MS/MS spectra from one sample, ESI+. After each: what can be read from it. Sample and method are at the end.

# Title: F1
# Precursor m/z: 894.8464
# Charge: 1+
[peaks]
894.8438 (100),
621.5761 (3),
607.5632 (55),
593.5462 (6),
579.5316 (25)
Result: Level 3: TG 53:0 | C56H108O6 | [M+NH4]+. Sum composition; the individual chains are not resolved. RT = 11.2 min.
Peak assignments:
  579.5316: C37H71O4+
  593.5462: C38H73O4+
  607.5632: C39H75O4+
  894.8438: precursor

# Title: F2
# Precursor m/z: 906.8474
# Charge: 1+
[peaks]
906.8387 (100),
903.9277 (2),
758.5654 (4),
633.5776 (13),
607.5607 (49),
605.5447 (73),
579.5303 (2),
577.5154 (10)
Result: [M+NH4]+ of TG 54:1, C57H108O6 (rule-based lipid annotation). RT = 11.1 min.
Peak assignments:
  577.5154: C37H69O4+
  607.5607: C39H75O4+
  633.5776: C41H77O4+
  906.8387: precursor

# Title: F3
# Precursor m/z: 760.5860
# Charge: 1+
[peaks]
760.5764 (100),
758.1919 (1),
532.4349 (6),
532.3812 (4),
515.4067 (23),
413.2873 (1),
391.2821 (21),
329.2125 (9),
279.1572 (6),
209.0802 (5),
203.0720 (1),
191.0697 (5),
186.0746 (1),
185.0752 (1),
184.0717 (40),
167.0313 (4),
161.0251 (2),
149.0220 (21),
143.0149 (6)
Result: Level 3: PC 34:1 | C42H82NO8P | [M+H]+. RT = 11.7 min.
Peak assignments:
  149.0220: C8H5O3+
  184.0717: C9H12O4+•
  191.0697: C11H11O3+
  209.0802: C11H13O4+
  279.1572: C16H23O4+
  391.2821: C24H39O4+
  760.5764: precursor

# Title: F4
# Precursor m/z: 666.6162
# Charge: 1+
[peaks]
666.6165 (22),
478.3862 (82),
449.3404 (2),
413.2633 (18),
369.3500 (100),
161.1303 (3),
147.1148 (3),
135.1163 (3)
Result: [M+NH4]+ of CE 18:2, C45H76O2 (rule-based lipid annotation). RT = 11.6 min.
Peak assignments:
  369.3500: C27H45+
  666.6165: precursor

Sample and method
Run type: pooled QC
Study: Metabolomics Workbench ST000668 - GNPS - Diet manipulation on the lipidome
Keywords: Metabolomics Workbench, ST000668, MS analysis
